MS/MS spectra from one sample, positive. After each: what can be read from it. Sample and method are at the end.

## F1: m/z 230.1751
55.0547 17% <C4H7+>; 70.0654 12% <C4H8N+>; 72.0810 14% <C4H10N+>; 86.0963 22% <C5H12N+>; 95.0856 7% <C7H11+>; 100.0756 60% <C5H10NO+>;
101.0596 37% <C5H9O2+>; 130.1224 33% <C7H16NO+>; 212.1640 100% <C12H22NO2+ (H2O lost)>; 230.1749 83% <precursor>
Call: Ion formula C12H24NO3+; adduct and structure open. Confidence 1.00. Retention 2.6 min.

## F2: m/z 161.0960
91.0541 65% <C7H7+ (C4H6O lost)>; 105.0698 46% <C8H9+ (C3H4O lost)>; 117.0697 29% <C9H9+ (C2H4O lost)>; 119.0854 48% <C9H11+ (C2H2O lost)>; 133.0646 7% <C9H9O+ (C2H4 lost)>; 133.1009 38% <C10H13+ (CO lost)>;
134.0598 7%; 143.0852 13% <C11H11+ (H2O lost)>; 144.0444 9%; 161.0958 100% <precursor>
Call: Ion formula C11H13O+; adduct and structure open. Confidence 1.00. Retention 2.8 min.

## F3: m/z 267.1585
107.0855 25% <C8H11+>; 121.1011 29% <C9H13+>; 147.0805 25% <C10H11O+>; 161.1324 19% <C12H17+>; 185.1324 38% <C14H17+ (CH6O4 lost)>; 203.1427 83% <C14H19O+ (CH2O2 + H2O lost)>;
221.1535 16% <C14H21O2+ (CH2O2 lost)>; 231.1377 27% <C15H19O2+ (2 H2O lost)>; 249.1480 77% <C15H21O3+ (H2O lost)>; 267.1584 100% <precursor>
Call: Ion formula C15H23O4+; adduct and structure open. Confidence 1.00. Retention 3.4 min.

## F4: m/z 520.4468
50.9906 4%; 72.0811 53% <C4H10N+>; 206.9430 6%; 241.7311 5%; 242.7375 6%; 414.3368 11%;
432.3470 43% <C27H46NO3+ (C4H12N2 lost)>; 473.2305 6%; 503.4206 30% <C31H55N2O3+ (NH3 lost)>; 520.4463 100% <precursor>
Call: Ion C31H58N3O3+, likely [M+H]+ of C31H57N3O3; structure open. Class: Steroids and steroid derivatives. Confidence 0.98. Retention 3.7 min.
Ranked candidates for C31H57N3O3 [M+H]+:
- CC(CCC(=O)NCCCNCCCCN)C1CCC2C3CC(O)C4CC(O)CCC4(C)C3CCC12C (in silico): 13%
- CC(CCC(=O)NCCCCNCCCN)C1CCC2C3CCC4CC(O)CCC4(C)C3CC(O)C12C (in silico): 6%
- CC(CCC(=O)NCCCNCCCCN)C1CCC2C3C(O)CC4CC(O)CCC4(C)C3CCC12C (in silico): 3%
- something else: 78%

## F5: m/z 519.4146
104.1067 41% <C5H14NO+>; 105.1101 6%; 448.3421 32% <C27H46NO4+ (C4H9N lost)>; 519.4135 100% <precursor>
Call: Ion formula C31H55N2O4+; adduct and structure open. Confidence 0.92. Retention 3.8 min.
Ranked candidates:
- COC(CCCCCCCCCCCCNCC1=Cc2ccccc2C1OCC[N+](C)(C)C)(OC)OC as [M]+: 6%
- CC(C)C(CC(C)(C)C(C)(C)C(=O)OCCNC(=O)CCC(C)(C)OCCC(C)(C)N)c1ccccc1 as [M+H]+: 4%
- something else: 90%

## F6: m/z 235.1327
81.0702 7% <C6H9+>; 93.0699 12% <C7H9+>; 95.0855 6% <C7H11+>; 107.0855 6% <C8H11+>; 133.1010 6% <C10H13+>; 137.0594 100% <C8H9O2+ (C6H10O lost)>;
147.0806 6% <C10H11O+ (C4H8O2 lost)>; 174.9785 5%; 175.1483 6%; 217.1208 7%
Call: Ion formula C14H19O3+; adduct and structure open. Confidence 1.00. Retention 4.1 min.

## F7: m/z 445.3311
81.0701 51% <C6H9+>; 97.0648 97% <C6H9O+>; 121.1013 46% <C9H13+>; 147.1163 42% <C11H15+>; 153.1003 40%; 157.1013 51% <C12H13+>;
159.1173 92% <C12H15+>; 269.1903 51% <C19H25O+>; 369.2799 57% <C25H37O2+ (C3H8O2 lost)>; 427.3195 100% <C28H43O3+ (H2O lost)>
Call: Ion formula probably C28H45O4+. Class: Steroids and steroid derivatives. Confidence 0.89. Retention 4.9 min.

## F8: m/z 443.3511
69.0701 76% <C5H9+>; 95.0855 49% <C7H11+>; 121.1013 36% <C9H13+>; 147.1167 41% <C11H15+>; 161.1321 38% <C12H17+>; 175.1472 39% <C13H19+>;
177.1634 40% <C13H21+>; 189.1637 100% <C14H21+>; 397.3468 36% <C28H45O+ (CH2O2 lost)>; 443.3463 37% <precursor>
Call: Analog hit: Betulonic acid | C=C(C)C1CCC2(C(=O)O)CCC3(C)C(CCC4C5(C)CCC(=O)C(C)(C)C5CCC43C)C12 | [M+H]+ | delta -12.0000 | -C. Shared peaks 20, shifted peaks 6. Formula C29H46O3, [M+H]+. The formula is firmer than the structure. Retention 7.6 min.

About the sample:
Species: Mus musculus
Instrument: Q Exactive
Study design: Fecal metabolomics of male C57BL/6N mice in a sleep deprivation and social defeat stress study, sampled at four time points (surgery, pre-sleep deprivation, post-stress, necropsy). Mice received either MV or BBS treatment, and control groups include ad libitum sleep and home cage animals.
Strain: C57BL/6N
Extract: methanol-water (1:1)
Treatment: BBS (control)
Material: stool
Method: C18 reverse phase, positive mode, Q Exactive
Time: necropsy
Latitude and longitude as deposited: 42.06 N, 87.67 W
Sleep: ad libitum
Title: ONR Primary - Stool
